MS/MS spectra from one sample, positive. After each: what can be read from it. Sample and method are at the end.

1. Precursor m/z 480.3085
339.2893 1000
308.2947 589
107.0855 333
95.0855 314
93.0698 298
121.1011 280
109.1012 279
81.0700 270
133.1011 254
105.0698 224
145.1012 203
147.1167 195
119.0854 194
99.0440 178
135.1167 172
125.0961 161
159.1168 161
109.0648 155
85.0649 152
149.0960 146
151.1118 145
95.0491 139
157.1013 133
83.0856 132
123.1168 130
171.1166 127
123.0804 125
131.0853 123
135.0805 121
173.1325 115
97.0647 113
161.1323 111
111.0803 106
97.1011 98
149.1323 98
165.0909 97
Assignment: LPE 18:1, C23H46NO7P, [M+H]+; lysophosphatidylethanolamine by its class-specific fragments. Eluted at 10.4 min.
Peak formulas, by exact mass: 339.2893 = C21H39O3+; 308.2947 = C20H38NO+; 173.1325 = C13H17+; 171.1166 = C13H15+; 165.0909 = C10H13O2+; 161.1323 = C12H17+; 159.1168 = C12H15+; 157.1013 = C12H13+; 151.1118 = C10H15O+; 149.1323 = C11H17+; 149.0960 = C10H13O+; 147.1167 = C11H15+; 145.1012 = C11H13+; 135.1167 = C10H15+; 135.0805 = C9H11O+; 133.1011 = C10H13+; 131.0853 = C10H11+; 125.0961 = C8H13O+; 123.1168 = C9H15+; 123.0804 = C8H11O+; 119.0854 = C9H11+; 111.0803 = C7H11O+; 109.1012 = C8H13+; 109.0648 = C7H9O+; 107.0855 = C8H11+; 105.0698 = C8H9+; 99.0440 = C5H7O2+; 97.1011 = C7H13+; 97.0647 = C6H9O+; 95.0855 = C7H11+; 95.0491 = C6H7O+; 93.0698 = C7H9+; 85.0649 = C5H9O+; 83.0856 = C6H11+; 81.0700 = C6H9+

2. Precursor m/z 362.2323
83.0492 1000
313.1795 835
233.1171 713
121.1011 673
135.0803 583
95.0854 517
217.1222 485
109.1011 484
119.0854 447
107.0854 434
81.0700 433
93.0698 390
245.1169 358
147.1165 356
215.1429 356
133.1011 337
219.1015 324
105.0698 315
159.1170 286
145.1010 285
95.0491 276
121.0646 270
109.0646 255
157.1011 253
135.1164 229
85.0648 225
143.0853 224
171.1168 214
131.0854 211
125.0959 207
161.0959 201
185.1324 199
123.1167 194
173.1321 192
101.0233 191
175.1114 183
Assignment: The ion is C21H32NO4+. Class: Prenol lipids. Eluted at 10.4 min.
Peak formulas, by exact mass: 313.1795 = C20H25O3+; 245.1169 = C15H17O3+; 233.1171 = C14H17O3+; 219.1015 = C13H15O3+; 217.1222 = C14H17O2+; 215.1429 = C15H19O+; 185.1324 = C14H17+; 175.1114 = C12H15O+; 173.1321 = C13H17+; 171.1168 = C13H15+; 161.0959 = C11H13O+; 159.1170 = C12H15+; 157.1011 = C12H13+; 147.1165 = C11H15+; 145.1010 = C11H13+; 143.0853 = C11H11+; 135.1164 = C10H15+; 135.0803 = C9H11O+; 133.1011 = C10H13+; 131.0854 = C10H11+; 125.0959 = C8H13O+; 123.1167 = C9H15+; 121.0646 = C8H9O+; 119.0854 = C9H11+; 109.1011 = C8H13+; 109.0646 = C7H9O+; 107.0854 = C8H11+; 105.0698 = C8H9+; 101.0233 = C4H5O3+; 95.0854 = C7H11+; 95.0491 = C6H7O+; 93.0698 = C7H9+; 85.0648 = C5H9O+; 83.0492 = C5H7O+; 81.0700 = C6H9+

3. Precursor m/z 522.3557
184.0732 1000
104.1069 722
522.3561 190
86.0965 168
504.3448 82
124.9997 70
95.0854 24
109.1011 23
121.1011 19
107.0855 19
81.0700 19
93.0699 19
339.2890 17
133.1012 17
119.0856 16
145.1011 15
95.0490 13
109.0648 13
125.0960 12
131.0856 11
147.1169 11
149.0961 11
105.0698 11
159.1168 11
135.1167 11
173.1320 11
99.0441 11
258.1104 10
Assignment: lysophosphatidylcholine; LPC 18:1; C26H52NO7P; [M+H]+. Eluted at 10.4 min.
Peak formulas, by exact mass: 522.3561 = C26H53NO7P+ precursor; 504.3448 = C26H51NO6P+; 184.0732 = C5H15NO4P+; 124.9997 = C2H6O4P+; 104.1069 = C5H14NO+; 86.0965 = C5H12N+

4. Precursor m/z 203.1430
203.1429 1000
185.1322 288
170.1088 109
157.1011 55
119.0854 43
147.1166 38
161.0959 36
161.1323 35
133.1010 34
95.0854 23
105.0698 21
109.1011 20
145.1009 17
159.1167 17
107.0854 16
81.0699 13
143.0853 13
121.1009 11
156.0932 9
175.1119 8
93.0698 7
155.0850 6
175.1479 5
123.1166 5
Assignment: The ion is C14H19O+. Eluted at 10.4 min.
Peak formulas, by exact mass: 203.1429 = C14H19O+ precursor; 185.1322 = C14H17+; 170.1088 = C13H14+•; 161.1323 = C12H17+; 161.0959 = C11H13O+; 159.1167 = C12H15+; 157.1011 = C12H13+; 147.1166 = C11H15+; 145.1009 = C11H13+; 143.0853 = C11H11+; 133.1010 = C10H13+; 119.0854 = C9H11+; 109.1011 = C8H13+; 107.0854 = C8H11+; 105.0698 = C8H9+; 95.0854 = C7H11+; 81.0699 = C6H9+

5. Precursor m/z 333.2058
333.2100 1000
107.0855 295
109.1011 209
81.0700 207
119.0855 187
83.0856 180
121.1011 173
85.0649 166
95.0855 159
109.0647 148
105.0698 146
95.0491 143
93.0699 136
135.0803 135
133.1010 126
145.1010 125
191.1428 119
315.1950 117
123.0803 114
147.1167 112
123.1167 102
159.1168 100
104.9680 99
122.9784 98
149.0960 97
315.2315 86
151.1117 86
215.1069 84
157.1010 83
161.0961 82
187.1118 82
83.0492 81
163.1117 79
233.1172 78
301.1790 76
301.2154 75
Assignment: Not annotated. Eluted at 10.4 min.

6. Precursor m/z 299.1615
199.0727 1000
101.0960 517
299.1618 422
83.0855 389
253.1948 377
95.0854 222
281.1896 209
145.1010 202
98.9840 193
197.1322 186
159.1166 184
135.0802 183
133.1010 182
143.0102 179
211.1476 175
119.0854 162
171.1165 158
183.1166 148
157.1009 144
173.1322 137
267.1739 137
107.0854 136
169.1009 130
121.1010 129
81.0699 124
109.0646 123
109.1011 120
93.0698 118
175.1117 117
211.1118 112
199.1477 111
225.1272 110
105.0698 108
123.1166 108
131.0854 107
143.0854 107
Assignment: The ion is C17H24NaO3+. This ion alone may not settle the call. Eluted at 10.4 min.
Peak formulas, by exact mass: 299.1618 = C17H24NaO3+ precursor; 225.1272 = C16H17O+; 211.1476 = C16H19+; 211.1118 = C15H15O+; 199.1477 = C15H19+; 199.0727 = C11H12NaO2+; 197.1322 = C15H17+; 183.1166 = C14H15+; 175.1117 = C12H15O+; 173.1322 = C13H17+; 171.1165 = C13H15+; 169.1009 = C13H13+; 159.1166 = C12H15+; 157.1009 = C12H13+; 145.1010 = C11H13+; 143.0854 = C11H11+; 143.0102 = C7H4NaO2+; 135.0802 = C9H11O+; 133.1010 = C10H13+; 131.0854 = C10H11+; 123.1166 = C9H15+; 119.0854 = C9H11+; 109.1011 = C8H13+; 109.0646 = C7H9O+; 107.0854 = C8H11+; 105.0698 = C8H9+; 101.0960 = C6H13O+; 95.0854 = C7H11+; 93.0698 = C7H9+; 83.0855 = C6H11+; 81.0699 = C6H9+

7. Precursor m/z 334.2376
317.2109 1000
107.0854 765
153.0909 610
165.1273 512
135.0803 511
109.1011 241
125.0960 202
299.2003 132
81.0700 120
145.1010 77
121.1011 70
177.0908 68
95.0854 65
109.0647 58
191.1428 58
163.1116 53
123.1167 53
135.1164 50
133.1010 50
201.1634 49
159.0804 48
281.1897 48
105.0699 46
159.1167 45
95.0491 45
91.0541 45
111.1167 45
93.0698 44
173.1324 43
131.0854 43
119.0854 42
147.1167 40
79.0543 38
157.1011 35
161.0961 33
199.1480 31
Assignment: The ion is C20H32NO3+. Eluted at 10.5 min.
Peak formulas, by exact mass: 317.2109 = C20H29O3+; 299.2003 = C20H27O2+; 281.1897 = C20H25O+; 201.1634 = C15H21+; 191.1428 = C13H19O+; 177.0908 = C11H13O2+; 173.1324 = C13H17+; 165.1273 = C11H17O+; 163.1116 = C11H15O+; 159.1167 = C12H15+; 159.0804 = C11H11O+; 153.0909 = C9H13O2+; 147.1167 = C11H15+; 145.1010 = C11H13+; 135.1164 = C10H15+; 135.0803 = C9H11O+; 133.1010 = C10H13+; 131.0854 = C10H11+; 125.0960 = C8H13O+; 123.1167 = C9H15+; 119.0854 = C9H11+; 111.1167 = C8H15+; 109.1011 = C8H13+; 109.0647 = C7H9O+; 107.0854 = C8H11+; 105.0699 = C8H9+; 95.0854 = C7H11+; 95.0491 = C6H7O+; 93.0698 = C7H9+; 91.0541 = C7H7+; 81.0700 = C6H9+

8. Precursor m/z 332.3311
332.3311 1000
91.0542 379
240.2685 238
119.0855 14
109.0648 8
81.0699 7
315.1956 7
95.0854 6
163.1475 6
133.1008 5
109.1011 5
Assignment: The ion is C23H42N+. Class: Benzene and substituted derivatives. Eluted at 10.5 min.
Peak formulas, by exact mass: 332.3311 = C23H42N+ precursor; 240.2685 = C16H34N+; 91.0542 = C7H7+

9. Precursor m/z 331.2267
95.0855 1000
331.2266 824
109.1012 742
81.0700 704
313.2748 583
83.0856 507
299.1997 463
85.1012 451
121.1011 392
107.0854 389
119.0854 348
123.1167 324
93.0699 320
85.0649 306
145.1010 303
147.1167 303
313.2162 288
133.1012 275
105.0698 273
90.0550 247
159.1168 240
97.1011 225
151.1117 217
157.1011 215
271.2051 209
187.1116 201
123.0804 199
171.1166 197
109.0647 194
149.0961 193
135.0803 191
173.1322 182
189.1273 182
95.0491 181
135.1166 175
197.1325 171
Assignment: The ion is C21H31O3+. Eluted at 10.5 min.
Peak formulas, by exact mass: 331.2266 = C21H31O3+ precursor; 313.2162 = C21H29O2+; 299.1997 = C20H27O2+; 271.2051 = C19H27O+; 197.1325 = C15H17+; 189.1273 = C13H17O+; 187.1116 = C13H15O+; 173.1322 = C13H17+; 171.1166 = C13H15+; 159.1168 = C12H15+; 157.1011 = C12H13+; 151.1117 = C10H15O+; 149.0961 = C10H13O+; 147.1167 = C11H15+; 145.1010 = C11H13+; 135.1166 = C10H15+; 135.0803 = C9H11O+; 133.1012 = C10H13+; 123.1167 = C9H15+; 123.0804 = C8H11O+; 119.0854 = C9H11+; 109.1012 = C8H13+; 109.0647 = C7H9O+; 107.0854 = C8H11+; 105.0698 = C8H9+; 97.1011 = C7H13+; 95.0855 = C7H11+; 95.0491 = C6H7O+; 93.0699 = C7H9+; 85.1012 = C6H13+; 85.0649 = C5H9O+; 83.0856 = C6H11+; 81.0700 = C6H9+

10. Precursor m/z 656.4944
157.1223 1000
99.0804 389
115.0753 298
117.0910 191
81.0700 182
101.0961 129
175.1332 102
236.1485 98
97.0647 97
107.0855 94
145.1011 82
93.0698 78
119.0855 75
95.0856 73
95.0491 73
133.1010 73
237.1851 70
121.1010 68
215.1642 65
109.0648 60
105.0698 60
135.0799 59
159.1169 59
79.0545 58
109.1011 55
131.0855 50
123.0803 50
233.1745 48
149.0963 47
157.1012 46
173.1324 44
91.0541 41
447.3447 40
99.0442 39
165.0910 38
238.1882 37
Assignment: Likely formula C33H66O11 ([M+NH4]+, ion C33H70NO11+). Eluted at 10.5 min.
Chance of each structure for C33H66O11 [M+NH4]+: C=CCOCC(C)OCC(C)OCC(C)OCC(C)OCC(C)OCC(C)OCC(C)OCC(C)OCC(C)OCC(C)O (in silico): 7%; C=CCOC(C)COC(C)COC(C)COC(C)COC(C)COC(C)COC(C)COC(C)COC(C)COC(C)CO (in silico): 4%; none of these: 89%
Peak formulas, by exact mass: 237.1851 = C15H25O2+; 236.1485 = C10H22NO5+; 233.1745 = C12H25O4+; 215.1642 = C12H23O3+; 175.1332 = C9H19O3+; 173.1324 = C13H17+; 159.1169 = C12H15+; 157.1223 = C9H17O2+; 157.1012 = C12H13+; 149.0963 = C10H13O+; 145.1011 = C11H13+; 135.0799 = C9H11O+; 133.1010 = C10H13+; 131.0855 = C10H11+; 123.0803 = C8H11O+; 119.0855 = C9H11+; 117.0910 = C6H13O2+; 115.0753 = C6H11O2+; 109.1011 = C8H13+; 109.0648 = C7H9O+; 107.0855 = C8H11+; 105.0698 = C8H9+; 101.0961 = C6H13O+; 99.0804 = C6H11O+; 97.0647 = C6H9O+; 95.0856 = C7H11+; 95.0491 = C6H7O+; 93.0698 = C7H9+; 91.0541 = C7H7+; 81.0700 = C6H9+; 79.0545 = C6H7+

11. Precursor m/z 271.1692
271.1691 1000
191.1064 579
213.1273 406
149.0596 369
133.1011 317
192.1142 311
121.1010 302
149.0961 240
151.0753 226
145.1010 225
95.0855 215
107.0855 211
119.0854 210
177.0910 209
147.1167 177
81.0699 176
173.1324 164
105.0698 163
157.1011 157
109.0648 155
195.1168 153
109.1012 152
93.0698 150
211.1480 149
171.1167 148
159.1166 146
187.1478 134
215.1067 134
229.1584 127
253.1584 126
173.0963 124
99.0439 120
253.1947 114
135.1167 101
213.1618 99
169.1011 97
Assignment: The ion is C18H23O2+. Eluted at 10.5 min.
Peak formulas, by exact mass: 271.1691 = C18H23O2+ precursor; 253.1584 = C18H21O+; 229.1584 = C16H21O+; 215.1067 = C14H15O2+; 213.1273 = C15H17O+; 211.1480 = C16H19+; 195.1168 = C15H15+; 192.1142 = C12H16O2+•; 191.1064 = C12H15O2+; 187.1478 = C14H19+; 177.0910 = C11H13O2+; 173.1324 = C13H17+; 173.0963 = C12H13O+; 171.1167 = C13H15+; 169.1011 = C13H13+; 159.1166 = C12H15+; 157.1011 = C12H13+; 151.0753 = C9H11O2+; 149.0961 = C10H13O+; 149.0596 = C9H9O2+; 147.1167 = C11H15+; 145.1010 = C11H13+; 135.1167 = C10H15+; 133.1011 = C10H13+; 119.0854 = C9H11+; 109.1012 = C8H13+; 109.0648 = C7H9O+; 107.0855 = C8H11+; 105.0698 = C8H9+; 99.0439 = C5H7O2+; 95.0855 = C7H11+; 93.0698 = C7H9+; 81.0699 = C6H9+

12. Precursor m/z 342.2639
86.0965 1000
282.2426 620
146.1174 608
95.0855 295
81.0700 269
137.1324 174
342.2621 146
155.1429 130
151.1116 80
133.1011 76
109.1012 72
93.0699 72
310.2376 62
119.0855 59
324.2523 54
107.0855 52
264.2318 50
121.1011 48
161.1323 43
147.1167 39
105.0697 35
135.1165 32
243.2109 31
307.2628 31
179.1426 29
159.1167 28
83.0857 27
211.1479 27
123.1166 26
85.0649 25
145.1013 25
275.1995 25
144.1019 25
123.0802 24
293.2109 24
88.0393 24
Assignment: The ion is C19H36NO4+. Class: Carboxylic acids and derivatives. Eluted at 10.6 min.
Peak formulas, by exact mass: 342.2621 = C19H36NO4+ precursor; 324.2523 = C19H34NO3+; 310.2376 = C18H32NO3+; 282.2426 = C17H32NO2+; 264.2318 = C17H30NO+; 161.1323 = C12H17+; 155.1429 = C10H19O+; 151.1116 = C10H15O+; 146.1174 = C7H16NO2+; 137.1324 = C10H17+; 133.1011 = C10H13+; 119.0855 = C9H11+; 109.1012 = C8H13+; 107.0855 = C8H11+; 95.0855 = C7H11+; 93.0699 = C7H9+; 86.0965 = C5H12N+; 81.0700 = C6H9+

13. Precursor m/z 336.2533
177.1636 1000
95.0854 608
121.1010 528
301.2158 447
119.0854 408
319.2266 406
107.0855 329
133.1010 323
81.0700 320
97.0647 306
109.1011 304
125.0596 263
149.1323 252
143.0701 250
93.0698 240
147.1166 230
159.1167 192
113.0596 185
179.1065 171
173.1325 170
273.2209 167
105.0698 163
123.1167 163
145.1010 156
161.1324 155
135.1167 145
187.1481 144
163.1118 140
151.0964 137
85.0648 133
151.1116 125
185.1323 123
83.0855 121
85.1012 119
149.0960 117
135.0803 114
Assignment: The ion is C20H34NO3+. Eluted at 10.6 min.
Peak formulas, by exact mass: 319.2266 = C20H31O3+; 301.2158 = C20H29O2+; 273.2209 = C19H29O+; 187.1481 = C14H19+; 179.1065 = C11H15O2+; 177.1636 = C13H21+; 173.1325 = C13H17+; 163.1118 = C11H15O+; 161.1324 = C12H17+; 159.1167 = C12H15+; 151.1116 = C10H15O+; 149.1323 = C11H17+; 149.0960 = C10H13O+; 147.1166 = C11H15+; 145.1010 = C11H13+; 143.0701 = C7H11O3+; 135.1167 = C10H15+; 135.0803 = C9H11O+; 133.1010 = C10H13+; 125.0596 = C7H9O2+; 123.1167 = C9H15+; 119.0854 = C9H11+; 113.0596 = C6H9O2+; 109.1011 = C8H13+; 107.0855 = C8H11+; 105.0698 = C8H9+; 97.0647 = C6H9O+; 95.0854 = C7H11+; 93.0698 = C7H9+; 85.1012 = C6H13+; 85.0648 = C5H9O+; 83.0855 = C6H11+; 81.0700 = C6H9+

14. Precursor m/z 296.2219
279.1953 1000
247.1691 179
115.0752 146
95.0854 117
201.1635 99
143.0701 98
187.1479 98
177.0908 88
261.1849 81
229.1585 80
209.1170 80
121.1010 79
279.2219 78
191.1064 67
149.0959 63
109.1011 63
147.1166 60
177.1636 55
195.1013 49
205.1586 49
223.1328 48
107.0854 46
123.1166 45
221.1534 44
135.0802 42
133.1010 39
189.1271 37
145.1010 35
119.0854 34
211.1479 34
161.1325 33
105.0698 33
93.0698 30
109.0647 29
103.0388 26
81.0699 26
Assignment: The ion is C17H30NO3+. Eluted at 10.6 min.
Peak formulas, by exact mass: 279.1953 = C17H27O3+; 261.1849 = C17H25O2+; 247.1691 = C16H23O2+; 229.1585 = C16H21O+; 223.1328 = C13H19O3+; 221.1534 = C14H21O2+; 209.1170 = C12H17O3+; 205.1586 = C14H21O+; 201.1635 = C15H21+; 195.1013 = C11H15O3+; 187.1479 = C14H19+; 177.1636 = C13H21+; 149.0959 = C10H13O+; 147.1166 = C11H15+; 143.0701 = C7H11O3+; 135.0802 = C9H11O+; 123.1166 = C9H15+; 115.0752 = C6H11O2+; 109.1011 = C8H13+; 107.0854 = C8H11+; 95.0854 = C7H11+

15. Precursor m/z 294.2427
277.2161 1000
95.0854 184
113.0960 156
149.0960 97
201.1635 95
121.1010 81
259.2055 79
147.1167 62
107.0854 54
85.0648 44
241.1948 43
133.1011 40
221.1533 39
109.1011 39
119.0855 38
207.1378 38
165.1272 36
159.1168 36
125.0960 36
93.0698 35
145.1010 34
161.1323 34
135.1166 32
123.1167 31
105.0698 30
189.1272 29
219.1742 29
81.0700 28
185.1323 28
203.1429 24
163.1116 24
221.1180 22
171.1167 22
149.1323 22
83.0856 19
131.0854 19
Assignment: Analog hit: 5-(1,2,4a,5-tetramethyl-7-oxo-3,4,8,8a-tetrahydro-2H-naphthalen-1-yl)-3-methylpentanoic acid | CC1=CC(=O)CC2C1(C)CCC(C)C2(C)CCC(C)CC(=O)O | [M+NH4]+ | delta -44.0262 | -C2H4O. (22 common, 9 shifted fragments) Ion C18H32NO2+, neutral C18H28O2. The link is tentative. Eluted at 10.6 min.
Peak formulas, by exact mass: 277.2161 = C18H29O2+; 259.2055 = C18H27O+; 241.1948 = C18H25+; 221.1533 = C14H21O2+; 207.1378 = C13H19O2+; 201.1635 = C15H21+; 165.1272 = C11H17O+; 163.1116 = C11H15O+; 161.1323 = C12H17+; 159.1168 = C12H15+; 149.0960 = C10H13O+; 147.1167 = C11H15+; 145.1010 = C11H13+; 135.1166 = C10H15+; 133.1011 = C10H13+; 123.1167 = C9H15+; 119.0855 = C9H11+; 109.1011 = C8H13+; 107.0854 = C8H11+; 105.0698 = C8H9+; 95.0854 = C7H11+; 93.0698 = C7H9+; 83.0856 = C6H11+; 81.0700 = C6H9+

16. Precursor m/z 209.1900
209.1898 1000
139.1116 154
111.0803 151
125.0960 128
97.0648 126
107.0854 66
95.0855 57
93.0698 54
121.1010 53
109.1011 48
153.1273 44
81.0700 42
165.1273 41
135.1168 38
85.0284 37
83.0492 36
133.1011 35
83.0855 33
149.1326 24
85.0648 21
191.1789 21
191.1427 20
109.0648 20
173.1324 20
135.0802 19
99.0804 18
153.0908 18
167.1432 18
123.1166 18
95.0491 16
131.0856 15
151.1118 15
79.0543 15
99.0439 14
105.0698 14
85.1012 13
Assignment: Likely formula C14H24O ([M+H]+, ion C14H25O+). Eluted at 10.6 min.
Peak formulas, by exact mass: 209.1898 = C14H25O+ precursor; 191.1789 = C14H23+; 167.1432 = C11H19O+; 165.1273 = C11H17O+; 153.1273 = C10H17O+; 151.1118 = C10H15O+; 149.1326 = C11H17+; 139.1116 = C9H15O+; 135.1168 = C10H15+; 125.0960 = C8H13O+; 123.1166 = C9H15+; 111.0803 = C7H11O+; 109.1011 = C8H13+; 109.0648 = C7H9O+; 107.0854 = C8H11+; 105.0698 = C8H9+; 99.0804 = C6H11O+; 97.0648 = C6H9O+; 95.0855 = C7H11+; 95.0491 = C6H7O+; 93.0698 = C7H9+; 85.1012 = C6H13+; 85.0648 = C5H9O+; 83.0855 = C6H11+; 83.0492 = C5H7O+; 81.0700 = C6H9+; 79.0543 = C6H7+

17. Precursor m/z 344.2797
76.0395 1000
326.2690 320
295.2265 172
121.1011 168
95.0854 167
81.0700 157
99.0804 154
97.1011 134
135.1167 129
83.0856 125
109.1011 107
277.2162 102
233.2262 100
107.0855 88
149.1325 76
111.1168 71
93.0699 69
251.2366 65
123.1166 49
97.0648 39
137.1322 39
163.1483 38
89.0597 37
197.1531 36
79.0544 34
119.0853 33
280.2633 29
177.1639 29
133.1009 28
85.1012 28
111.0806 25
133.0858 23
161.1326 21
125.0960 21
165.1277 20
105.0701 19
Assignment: The ion is C19H38NO4+. Eluted at 10.7 min.
Peak formulas, by exact mass: 326.2690 = C19H36NO3+; 295.2265 = C18H31O3+; 277.2162 = C18H29O2+; 251.2366 = C17H31O+; 233.2262 = C17H29+; 149.1325 = C11H17+; 135.1167 = C10H15+; 123.1166 = C9H15+; 111.1168 = C8H15+; 109.1011 = C8H13+; 107.0855 = C8H11+; 99.0804 = C6H11O+; 97.1011 = C7H13+; 95.0854 = C7H11+; 93.0699 = C7H9+; 83.0856 = C6H11+; 81.0700 = C6H9+; 76.0395 = C2H6NO2+

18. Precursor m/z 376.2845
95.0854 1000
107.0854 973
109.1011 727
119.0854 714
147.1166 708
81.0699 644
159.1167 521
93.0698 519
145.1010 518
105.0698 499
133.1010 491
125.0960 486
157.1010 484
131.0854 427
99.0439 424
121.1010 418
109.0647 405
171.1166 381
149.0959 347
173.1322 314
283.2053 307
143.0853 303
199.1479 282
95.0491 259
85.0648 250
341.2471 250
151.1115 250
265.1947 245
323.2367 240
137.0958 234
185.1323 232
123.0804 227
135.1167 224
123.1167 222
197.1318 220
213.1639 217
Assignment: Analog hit: 7-ethenyl-1,4a,7-trimethyl-3,4,4b,5,6,9,10,10a-octahydro-2H-phenanthrene-1-carboxylic acid | C=CC1(C)C=C2CCC3C(C)(C(=O)O)CCCC3(C)C2CC1 | [M+NH4]+ | delta +56.0262 | +C3H4O. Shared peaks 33, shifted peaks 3. That gives C23H34O3 ([M+NH4]+). The link is tentative. Eluted at 10.7 min.
Peak formulas, by exact mass: 283.2053 = C20H27O+; 213.1639 = C16H21+; 199.1479 = C15H19+; 197.1318 = C15H17+; 185.1323 = C14H17+; 173.1322 = C13H17+; 171.1166 = C13H15+; 159.1167 = C12H15+; 157.1010 = C12H13+; 151.1115 = C10H15O+; 149.0959 = C10H13O+; 147.1166 = C11H15+; 145.1010 = C11H13+; 143.0853 = C11H11+; 137.0958 = C9H13O+; 135.1167 = C10H15+; 133.1010 = C10H13+; 131.0854 = C10H11+; 125.0960 = C8H13O+; 123.0804 = C8H11O+; 119.0854 = C9H11+; 109.1011 = C8H13+; 109.0647 = C7H9O+; 107.0854 = C8H11+; 105.0698 = C8H9+; 95.0854 = C7H11+; 95.0491 = C6H7O+; 93.0698 = C7H9+; 85.0648 = C5H9O+; 81.0699 = C6H9+

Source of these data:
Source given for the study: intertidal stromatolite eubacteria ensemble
Acquired on: Q Exactive
Study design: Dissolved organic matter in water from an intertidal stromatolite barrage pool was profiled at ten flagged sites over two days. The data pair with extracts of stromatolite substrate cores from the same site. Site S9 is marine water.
Sample: method: C18 reverse phase, positive ESI, Q Exactive; setting: stromatolite barrage pool; material: pool water (dissolved organic matter); site: S10
Study: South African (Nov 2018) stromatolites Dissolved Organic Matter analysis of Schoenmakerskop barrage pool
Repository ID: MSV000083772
